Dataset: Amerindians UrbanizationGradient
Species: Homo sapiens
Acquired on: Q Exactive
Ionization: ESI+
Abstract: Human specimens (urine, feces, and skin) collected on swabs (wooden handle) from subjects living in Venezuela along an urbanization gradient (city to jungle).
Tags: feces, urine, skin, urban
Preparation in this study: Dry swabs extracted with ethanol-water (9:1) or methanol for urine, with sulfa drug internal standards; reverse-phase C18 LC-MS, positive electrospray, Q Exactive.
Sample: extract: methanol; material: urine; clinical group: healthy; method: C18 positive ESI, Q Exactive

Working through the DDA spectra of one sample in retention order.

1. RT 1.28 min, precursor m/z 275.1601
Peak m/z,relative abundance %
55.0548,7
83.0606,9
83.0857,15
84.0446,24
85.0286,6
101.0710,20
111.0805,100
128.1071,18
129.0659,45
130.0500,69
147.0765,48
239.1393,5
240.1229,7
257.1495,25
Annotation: C12H23N2O5+; most likely C12H22N2O5 as [M+H]+. No structure assigned. Confidence 0.99.
Candidates for C12H22N2O5 [M+H]+, with the chance of each: 0.30 N(2)-(3-hydroxy-3-methylhexanoyl)-glutamine, CCCC(C)(O)CC(=O)NC(CCC(N)=O)C(=O)O; 0.03 5-amino-2-(3-hydroxyheptanoylamino)-5-oxopentanoic acid, CCCCC(O)CC(=O)NC(CCC(N)=O)C(=O)O (in silico); 0.67 not listed
Annotated peaks: 55.0548 C4H7+; 83.0606 C4H7N2+; 83.0857 C6H11+; 84.0446 C4H6NO+; 85.0286 C4H5O2+; 101.0710 C4H9N2O+; 111.0805 C7H11O+; 128.1071 C7H14NO+; 129.0659 C5H9N2O2+; 130.0500 C5H8NO3+; 147.0765 C5H11N2O3+; 239.1393 C12H19N2O3+; 240.1229 C12H18NO4+; 257.1495 C12H21N2O4+

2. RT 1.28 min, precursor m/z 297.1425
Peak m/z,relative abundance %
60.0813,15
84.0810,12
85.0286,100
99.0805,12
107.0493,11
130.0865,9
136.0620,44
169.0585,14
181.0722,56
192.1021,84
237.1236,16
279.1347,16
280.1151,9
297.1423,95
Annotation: C12H22N2NaO5+; most likely C12H22N2O5 as [M+Na]+. No structure assigned. Confidence 0.92.
Candidates for C12H22N2O5 [M+Na]+, with the chance of each: 0.07 N(2)-(3-hydroxy-3-methylhexanoyl)-glutamine, CCCC(C)(O)CC(=O)NC(CCC(N)=O)C(=O)O; 0.03 5-amino-2-(3-hydroxyheptanoylamino)-5-oxopentanoic acid, CCCCC(O)CC(=O)NC(CCC(N)=O)C(=O)O (in silico); 0.90 not listed
Annotated peaks: 60.0813 C3H10N+; 84.0810 C5H10N+; 85.0286 C4H5O2+; 99.0805 C6H11O+; 107.0493 C7H7O+; 130.0865 C6H12NO2+; 169.0585 C5H10N2NaO3+; 192.1021 C11H14NO2+; 237.1236 C12H17N2O3+; 280.1151 C12H19NNaO5+; 297.1423 precursor

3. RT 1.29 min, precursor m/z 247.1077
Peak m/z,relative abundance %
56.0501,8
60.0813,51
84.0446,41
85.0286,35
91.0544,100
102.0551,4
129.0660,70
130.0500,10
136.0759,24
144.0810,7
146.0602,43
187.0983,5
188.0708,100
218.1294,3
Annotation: Ion formula C13H15N2O3+; adduct and structure open. Confidence 1.00.
Annotated peaks: 56.0501 C3H6N+; 60.0813 C3H10N+; 84.0446 C4H6NO+; 85.0286 C4H5O2+; 91.0544 C7H7+; 129.0660 C5H9N2O2+; 130.0500 C5H8NO3+; 136.0759 C8H10NO+; 144.0810 C10H10N+; 146.0602 C9H8NO+; 188.0708 C11H10NO2+

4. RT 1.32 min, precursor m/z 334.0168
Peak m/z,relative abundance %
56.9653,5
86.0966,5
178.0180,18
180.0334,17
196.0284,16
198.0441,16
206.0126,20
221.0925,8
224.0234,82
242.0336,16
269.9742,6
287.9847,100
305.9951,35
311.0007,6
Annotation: Unknown.

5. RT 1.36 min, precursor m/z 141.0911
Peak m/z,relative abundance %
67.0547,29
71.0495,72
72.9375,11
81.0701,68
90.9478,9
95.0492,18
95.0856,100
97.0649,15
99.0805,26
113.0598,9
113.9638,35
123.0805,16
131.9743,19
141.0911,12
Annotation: Ion formula C8H13O2+; adduct and structure open. Confidence 1.00.
Annotated peaks: 67.0547 C5H7+; 71.0495 C4H7O+; 81.0701 C6H9+; 95.0492 C6H7O+; 95.0856 C7H11+; 97.0649 C6H9O+; 99.0805 C6H11O+; 113.0598 C6H9O2+; 123.0805 C8H11O+; 141.0911 precursor

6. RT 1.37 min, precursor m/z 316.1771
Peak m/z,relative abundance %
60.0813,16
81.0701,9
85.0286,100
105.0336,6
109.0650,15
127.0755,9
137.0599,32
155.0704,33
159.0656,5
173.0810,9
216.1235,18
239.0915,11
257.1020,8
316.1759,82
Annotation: acylcarnitine; CAR 8:2;O2; C15H25NO6; [M+H]+. The places of the oxygens and of any double bond are not determined.
Annotated peaks: 60.0813 C3H10N+; 81.0701 C6H9+; 85.0286 C4H5O2+; 105.0336 C7H5O+; 109.0650 C7H9O+; 127.0755 C7H11O2+; 137.0599 C8H9O2+; 155.0704 C8H11O3+; 159.0656 C7H11O4+; 173.0810 C8H13O4+; 216.1235 C10H18NO4+; 239.0915 C12H15O5+; 257.1020 C12H17O6+; 316.1759 precursor

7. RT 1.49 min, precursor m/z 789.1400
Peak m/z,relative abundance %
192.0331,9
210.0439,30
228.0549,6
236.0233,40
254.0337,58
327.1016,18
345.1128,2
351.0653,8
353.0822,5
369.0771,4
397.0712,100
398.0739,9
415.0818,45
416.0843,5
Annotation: No confident match or formula.

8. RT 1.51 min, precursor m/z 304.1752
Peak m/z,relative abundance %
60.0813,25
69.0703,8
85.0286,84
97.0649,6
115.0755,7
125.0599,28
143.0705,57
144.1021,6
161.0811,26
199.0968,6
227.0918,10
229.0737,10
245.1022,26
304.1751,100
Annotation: acylcarnitine; CAR 7:1;O2; C14H25NO6; [M+H]+. Only the carbons, unsaturation and extra oxygens of the chain are known.
Annotated peaks: 60.0813 C3H10N+; 69.0703 C5H9+; 85.0286 C4H5O2+; 97.0649 C6H9O+; 115.0755 C6H11O2+; 125.0599 C7H9O2+; 143.0705 C7H11O3+; 144.1021 C7H14NO2+; 161.0811 C7H13O4+; 199.0968 C10H15O4+; 227.0918 C11H15O5+; 245.1022 C11H17O6+; 304.1751 precursor

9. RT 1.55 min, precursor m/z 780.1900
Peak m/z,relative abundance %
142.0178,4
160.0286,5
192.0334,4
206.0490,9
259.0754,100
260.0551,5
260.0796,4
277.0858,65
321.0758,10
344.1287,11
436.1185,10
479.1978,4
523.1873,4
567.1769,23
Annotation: Unknown.

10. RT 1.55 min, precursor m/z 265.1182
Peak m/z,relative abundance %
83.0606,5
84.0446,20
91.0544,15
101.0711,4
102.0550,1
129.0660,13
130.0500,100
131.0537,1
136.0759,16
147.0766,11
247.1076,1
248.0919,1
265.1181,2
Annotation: C13H16N2O4, seen as [M+H]+. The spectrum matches Phenylacetylglutamine, C(=O)(O)C(CCC(N)=O)NC(=O)Cc1ccccc1 (MSI level 2).
Annotated peaks: 83.0606 C4H7N2+; 84.0446 C4H6NO+; 91.0544 C7H7+ benzyl/tropylium; 101.0711 C4H9N2O+; 102.0550 C4H8NO2+; 129.0660 C5H9N2O2+; 130.0500 C5H8NO3+ (*C(CCC(N)=O)C(=O)O); 136.0759 C8H10NO+ (*NC(=O)Cc1ccccc1); 147.0766 C5H11N2O3+ (*NC(CCC(N)=O)C(=O)O); 247.1076 C13H15N2O3+; 248.0919 C13H14NO4+; 265.1181 precursor

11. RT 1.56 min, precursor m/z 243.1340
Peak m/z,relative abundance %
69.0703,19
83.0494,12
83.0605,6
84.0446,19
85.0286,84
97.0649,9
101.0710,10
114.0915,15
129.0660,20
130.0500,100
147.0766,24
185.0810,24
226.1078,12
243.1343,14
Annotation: C11H19N2O4+; most likely C11H18N2O4 as [M+H]+. No structure assigned. Confidence 0.71.
Annotated peaks: 69.0703 C5H9+; 83.0494 C5H7O+; 83.0605 C4H7N2+; 84.0446 C4H6NO+; 85.0286 C4H5O2+; 97.0649 C6H9O+; 101.0710 C4H9N2O+; 114.0915 C6H12NO+; 129.0660 C5H9N2O2+; 130.0500 C5H8NO3+; 147.0766 C5H11N2O3+; 185.0810 C9H13O4+; 226.1078 C11H16NO4+; 243.1343 precursor

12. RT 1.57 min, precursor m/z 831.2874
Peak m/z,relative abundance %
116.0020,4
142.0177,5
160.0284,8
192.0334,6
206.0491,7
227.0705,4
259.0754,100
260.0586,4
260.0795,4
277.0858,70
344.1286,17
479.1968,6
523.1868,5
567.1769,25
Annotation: Not annotated.

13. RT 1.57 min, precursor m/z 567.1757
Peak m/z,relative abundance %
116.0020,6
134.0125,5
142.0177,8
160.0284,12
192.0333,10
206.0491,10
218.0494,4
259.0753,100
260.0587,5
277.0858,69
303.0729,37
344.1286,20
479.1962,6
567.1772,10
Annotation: Unknown.

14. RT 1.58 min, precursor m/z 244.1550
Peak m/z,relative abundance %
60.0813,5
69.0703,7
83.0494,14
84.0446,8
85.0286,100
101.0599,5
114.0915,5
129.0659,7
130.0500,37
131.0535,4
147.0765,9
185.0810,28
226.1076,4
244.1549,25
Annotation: CAR 5:1, C12H21NO4, [M+H]+; acylcarnitine by its class-specific fragments.
Annotated peaks: 60.0813 C3H10N+; 69.0703 C5H9+; 83.0494 C5H7O+; 84.0446 C4H6NO+; 85.0286 C4H5O2+; 101.0599 C5H9O2+; 114.0915 C6H12NO+; 130.0500 C5H8NO3+; 185.0810 C9H13O4+; 244.1549 precursor

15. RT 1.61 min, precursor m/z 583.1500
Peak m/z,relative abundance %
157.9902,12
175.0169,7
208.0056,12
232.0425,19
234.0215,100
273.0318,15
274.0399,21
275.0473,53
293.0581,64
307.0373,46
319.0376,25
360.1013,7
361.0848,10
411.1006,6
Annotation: Unknown.

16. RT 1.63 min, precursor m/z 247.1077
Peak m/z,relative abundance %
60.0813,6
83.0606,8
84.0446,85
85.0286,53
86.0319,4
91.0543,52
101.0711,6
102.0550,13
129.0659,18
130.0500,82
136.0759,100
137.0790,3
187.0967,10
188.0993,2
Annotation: C13H16N2O4, seen as [M+H-H2O]+; assigned to Phenylacetylglutamine, NC(=O)CCC(NC(=O)Cc1ccccc1)C(=O)O. Class: Carboxylic acids and derivatives. Confidence 0.90.
Candidates, with the chance of each: 0.90 Phenylacetylglutamine, NC(=O)CCC(NC(=O)Cc1ccccc1)C(=O)O as [M+H-H2O]+; 0.07 Antineoplaston A10, O=C1CCC(NC(=O)Cc2ccccc2)C(=O)N1 as [M+H]+; 0.03 not listed
Annotated peaks: 60.0813 C3H10N+; 83.0606 C4H7N2+; 84.0446 C4H6NO+; 85.0286 C4H5O2+; 91.0543 C7H7+ benzyl/tropylium; 101.0711 C4H9N2O+; 102.0550 C4H8NO2+; 129.0659 C5H9N2O2+; 130.0500 C5H8NO3+ (*C(CCC(N)=O)C(=O)O); 136.0759 C8H10NO+ (*NC(=O)Cc1ccccc1)

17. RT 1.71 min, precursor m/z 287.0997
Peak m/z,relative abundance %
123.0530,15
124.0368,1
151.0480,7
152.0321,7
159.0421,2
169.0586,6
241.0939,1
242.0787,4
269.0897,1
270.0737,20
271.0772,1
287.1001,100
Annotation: Level 2: Phenylacetylglutamine | C13H16N2O4 | [M+Na]+ | NC(=O)CCC(NC(=O)Cc1ccccc1)C(=O)O.
Annotated peaks: 123.0530 C4H8N2NaO+; 151.0480 C5H8N2NaO2+; 152.0321 C5H7NNaO3+; 169.0586 C5H10N2NaO3+; 270.0737 C13H13NNaO4+; 287.1001 precursor

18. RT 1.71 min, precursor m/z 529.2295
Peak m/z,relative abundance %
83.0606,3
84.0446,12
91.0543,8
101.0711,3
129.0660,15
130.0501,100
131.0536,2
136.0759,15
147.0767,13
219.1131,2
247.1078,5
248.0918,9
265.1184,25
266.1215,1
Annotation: Ion formula C26H33N4O8+; adduct and structure open. Class: Carboxylic acids and derivatives. Confidence 1.00.
Candidates for C13H16N2O4 [2M+H]+, with the chance of each: 0.30 Phenylacetylglutamine, NC(=O)CCC(NC(=O)Cc1ccccc1)C(=O)O; 0.70 not listed
Annotated peaks: 84.0446 C4H6NO+; 91.0543 C7H7+; 129.0660 C5H9N2O2+; 130.0501 C5H8NO3+; 136.0759 C8H10NO+; 147.0767 C5H11N2O3+; 247.1078 C13H15N2O3+; 248.0918 C13H14NO4+; 265.1184 C13H17N2O4+

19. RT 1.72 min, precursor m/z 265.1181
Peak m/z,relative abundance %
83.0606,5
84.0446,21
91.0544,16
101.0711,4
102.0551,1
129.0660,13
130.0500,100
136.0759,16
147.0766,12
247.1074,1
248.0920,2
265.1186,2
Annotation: Phenylacetylglutamine, C13H16N2O4, [M+H]+, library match (level 2). SMILES NC(=O)CCC(NC(=O)Cc1ccccc1)C(=O)O Isomers are not excluded.
Annotated peaks: 83.0606 C4H7N2+; 84.0446 C4H6NO+; 91.0544 C7H7+ benzyl/tropylium; 101.0711 C4H9N2O+; 102.0551 C4H8NO2+; 129.0660 C5H9N2O2+; 130.0500 C5H8NO3+ (*C(CCC(N)=O)C(=O)O); 136.0759 C8H10NO+ (*NC(=O)Cc1ccccc1); 147.0766 C5H11N2O3+ (*NC(CCC(N)=O)C(=O)O); 247.1074 C13H15N2O3+; 248.0920 C13H14NO4+; 265.1186 precursor

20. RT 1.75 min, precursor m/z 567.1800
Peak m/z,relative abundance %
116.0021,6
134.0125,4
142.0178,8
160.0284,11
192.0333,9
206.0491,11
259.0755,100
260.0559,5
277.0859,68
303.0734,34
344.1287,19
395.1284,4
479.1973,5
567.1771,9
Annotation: Unknown.

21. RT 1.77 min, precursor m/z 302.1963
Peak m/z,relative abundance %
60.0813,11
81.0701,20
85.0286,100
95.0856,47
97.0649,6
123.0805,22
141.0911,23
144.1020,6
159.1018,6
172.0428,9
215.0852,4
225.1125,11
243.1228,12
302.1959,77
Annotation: Level 3: CAR 8:1;O | C15H27NO5 | [M+H]+.
Annotated peaks: 60.0813 C3H10N+; 81.0701 C6H9+; 85.0286 C4H5O2+; 95.0856 C7H11+; 97.0649 C6H9O+; 123.0805 C8H11O+; 141.0911 C8H13O2+; 144.1020 C7H14NO2+; 159.1018 C8H15O3+; 225.1125 C12H17O4+; 243.1228 C12H19O5+; 302.1959 precursor

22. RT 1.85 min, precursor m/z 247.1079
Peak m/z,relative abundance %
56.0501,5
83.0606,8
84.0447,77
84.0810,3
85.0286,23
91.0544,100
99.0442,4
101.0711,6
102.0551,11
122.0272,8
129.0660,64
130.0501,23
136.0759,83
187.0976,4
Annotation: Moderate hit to Antineoplaston A10, O=C1CCC(NC(=O)Cc2ccccc2)C(=O)N1; C13H14N2O3 as [M+H]+. The formula is firmer than the structure.
Annotated peaks: 56.0501 C3H6N+; 83.0606 C4H7N2+; 84.0447 C4H6NO+; 91.0544 C7H7+; 101.0711 C4H9N2O+; 129.0660 C5H9N2O2+; 136.0759 C8H10NO+

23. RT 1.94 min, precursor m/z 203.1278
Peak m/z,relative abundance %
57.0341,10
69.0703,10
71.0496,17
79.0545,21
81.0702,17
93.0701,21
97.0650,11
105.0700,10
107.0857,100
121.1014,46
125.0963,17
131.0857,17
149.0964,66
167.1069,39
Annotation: C10H19O4+; most likely C10H18O4 as [M+H]+. No structure assigned. Confidence 0.95.
Annotated peaks: 57.0341 C3H5O+; 69.0703 C5H9+; 71.0496 C4H7O+; 79.0545 C6H7+; 81.0702 C6H9+; 93.0701 C7H9+; 97.0650 C6H9O+; 105.0700 C8H9+; 107.0857 C8H11+; 121.1014 C9H13+; 125.0963 C8H13O+; 131.0857 C10H11+; 149.0964 C10H13O+; 167.1069 C10H15O2+

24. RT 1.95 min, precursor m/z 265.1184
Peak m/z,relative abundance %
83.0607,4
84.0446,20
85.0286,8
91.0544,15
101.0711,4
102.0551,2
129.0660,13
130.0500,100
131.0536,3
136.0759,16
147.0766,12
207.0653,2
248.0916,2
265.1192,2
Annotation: Putatively Phenylacetylglutamine (C13H16N2O4, [M+H]+): NC(=O)CCC(NC(=O)Cc1ccccc1)C(=O)O Stereochemistry is not determined.
Annotated peaks: 83.0607 C4H7N2+; 84.0446 C4H6NO+; 91.0544 C7H7+ benzyl/tropylium; 101.0711 C4H9N2O+; 102.0551 C4H8NO2+; 129.0660 C5H9N2O2+; 130.0500 C5H8NO3+ (*C(CCC(N)=O)C(=O)O); 136.0759 C8H10NO+ (*NC(=O)Cc1ccccc1); 147.0766 C5H11N2O3+ (*NC(CCC(N)=O)C(=O)O); 248.0916 C13H14NO4+; 265.1192 precursor

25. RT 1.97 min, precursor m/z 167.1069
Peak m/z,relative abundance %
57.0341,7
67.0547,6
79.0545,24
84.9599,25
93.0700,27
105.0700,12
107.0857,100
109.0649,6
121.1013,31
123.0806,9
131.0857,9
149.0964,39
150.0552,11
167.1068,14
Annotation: Ion formula C10H15O2+; adduct and structure open. Confidence 1.00.
Annotated peaks: 57.0341 C3H5O+; 67.0547 C5H7+; 79.0545 C6H7+; 93.0700 C7H9+; 105.0700 C8H9+; 107.0857 C8H11+; 109.0649 C7H9O+; 121.1013 C9H13+; 123.0806 C8H11O+; 131.0857 C10H11+; 149.0964 C10H13O+; 167.1068 precursor

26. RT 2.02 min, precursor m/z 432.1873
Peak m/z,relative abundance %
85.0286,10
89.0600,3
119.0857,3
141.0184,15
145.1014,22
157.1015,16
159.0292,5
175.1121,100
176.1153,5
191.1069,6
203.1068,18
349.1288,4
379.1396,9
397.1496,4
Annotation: C19H30NO10+; most likely C19H26O10 as [M+NH4]+. No structure assigned. Confidence 0.98.
Annotated peaks: 85.0286 C4H5O2+; 141.0184 C6H5O4+; 145.1014 C11H13+; 157.1015 C12H13+; 159.0292 C6H7O5+; 175.1121 C12H15O+; 191.1069 C12H15O2+; 203.1068 C13H15O2+; 379.1396 C19H23O8+

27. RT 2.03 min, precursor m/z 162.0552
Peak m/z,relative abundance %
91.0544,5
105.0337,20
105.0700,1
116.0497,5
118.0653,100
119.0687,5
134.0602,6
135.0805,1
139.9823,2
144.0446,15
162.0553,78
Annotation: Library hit: Indole-3-carboxylic acid; C9H7NO2; [M+H]+; O=C(O)c1c[nH]c2ccccc12. Isomers are not excluded.
Annotated peaks: 91.0544 C7H7+; 116.0497 C8H6N+; 118.0653 C8H8N+; 134.0602 C8H8NO+; 144.0446 C9H6NO+; 162.0553 precursor

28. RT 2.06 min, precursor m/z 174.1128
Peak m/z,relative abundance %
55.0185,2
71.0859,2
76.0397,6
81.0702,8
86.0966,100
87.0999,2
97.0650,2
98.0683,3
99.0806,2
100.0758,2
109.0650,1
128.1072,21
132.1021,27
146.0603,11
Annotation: C8H16NO3+; most likely C8H15NO3 as [M+H]+. No structure assigned. Confidence 0.99.
Candidates for C8H15NO3 [M+H]+, with the chance of each: 0.07 N-acetyl-d-norleucine, CCCCC(NC(C)=O)C(=O)O; 0.04 N-acetyl-l-leucine, CC(=O)NC(CC(C)C)C(=O)O; 0.89 not listed
Annotated peaks: 76.0397 C2H6NO2+; 81.0702 C6H9+; 86.0966 C5H12N+; 128.1072 C7H14NO+; 132.1021 C6H14NO2+

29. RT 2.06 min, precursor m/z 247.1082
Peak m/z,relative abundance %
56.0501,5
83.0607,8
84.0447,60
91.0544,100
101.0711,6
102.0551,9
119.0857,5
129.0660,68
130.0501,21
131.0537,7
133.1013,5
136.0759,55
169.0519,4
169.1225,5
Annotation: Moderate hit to Antineoplaston A10, O=C1CCC(NC(=O)Cc2ccccc2)C(=O)N1; C13H14N2O3 as [M+H]+. The formula is firmer than the structure.
Annotated peaks: 56.0501 C3H6N+; 83.0607 C4H7N2+; 84.0447 C4H6NO+; 91.0544 C7H7+; 101.0711 C4H9N2O+; 129.0660 C5H9N2O2+; 136.0759 C8H10NO+

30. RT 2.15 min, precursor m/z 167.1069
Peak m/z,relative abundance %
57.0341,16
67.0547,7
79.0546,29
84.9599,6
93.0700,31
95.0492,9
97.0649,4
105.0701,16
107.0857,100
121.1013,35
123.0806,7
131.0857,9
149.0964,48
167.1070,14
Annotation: Ion formula C10H15O2+; adduct and structure open. Confidence 1.00.
Annotated peaks: 57.0341 C3H5O+; 67.0547 C5H7+; 79.0546 C6H7+; 93.0700 C7H9+; 95.0492 C6H7O+; 97.0649 C6H9O+; 105.0701 C8H9+; 107.0857 C8H11+; 121.1013 C9H13+; 123.0806 C8H11O+; 131.0857 C10H11+; 149.0964 C10H13O+; 167.1070 precursor

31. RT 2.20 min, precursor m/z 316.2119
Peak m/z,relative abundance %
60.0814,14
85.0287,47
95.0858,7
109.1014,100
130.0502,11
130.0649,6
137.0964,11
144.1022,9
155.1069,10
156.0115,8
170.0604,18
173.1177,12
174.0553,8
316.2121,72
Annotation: Fragments are those of a acylcarnitine. Mass fits CAR 9:1;O, C16H29NO5, as [M+H]+.
Annotated peaks: 60.0814 C3H10N+; 85.0287 C4H5O2+; 95.0858 C7H11+; 109.1014 C8H13+; 130.0502 C5H8NO3+; 130.0649 C9H8N+; 137.0964 C9H13O+; 144.1022 C7H14NO2+; 155.1069 C9H15O2+; 173.1177 C9H17O3+; 316.2121 precursor

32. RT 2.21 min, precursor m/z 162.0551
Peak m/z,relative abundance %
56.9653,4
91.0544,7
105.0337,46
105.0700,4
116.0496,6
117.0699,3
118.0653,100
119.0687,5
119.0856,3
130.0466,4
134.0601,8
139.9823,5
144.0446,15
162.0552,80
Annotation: Ion formula C9H8NO2+; adduct and structure open. Confidence 0.99.
Candidates, with the chance of each: 0.13 2-phenyloxazol-5(4H)-one, O=C1CN=C(c2ccccc2)O1 as [M+H]+; 0.05 Hippuric acid, O=C(O)CNC(=O)c1ccccc1 as [M+H-H2O]+; 0.82 not listed
Annotated peaks: 91.0544 C7H7+; 105.0337 C7H5O+; 116.0496 C8H6N+; 118.0653 C8H8N+; 134.0601 C8H8NO+; 144.0446 C9H6NO+; 162.0552 precursor

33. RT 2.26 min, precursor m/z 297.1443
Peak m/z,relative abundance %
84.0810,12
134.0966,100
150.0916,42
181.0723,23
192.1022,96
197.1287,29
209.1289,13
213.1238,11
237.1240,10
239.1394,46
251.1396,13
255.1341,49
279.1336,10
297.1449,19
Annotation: C14H21N2O5+; most likely C14H20N2O5 as [M+H]+. No structure assigned. Confidence 0.89.
Annotated peaks: 84.0810 C5H10N+; 134.0966 C9H12N+; 150.0916 C9H12NO+; 192.1022 C11H14NO2+; 197.1287 C10H17N2O2+; 209.1289 C11H17N2O2+; 213.1238 C10H17N2O3+; 237.1240 C12H17N2O3+; 239.1394 C12H19N2O3+; 251.1396 C13H19N2O3+; 255.1341 C12H19N2O4+; 279.1336 C14H19N2O4+; 297.1449 precursor
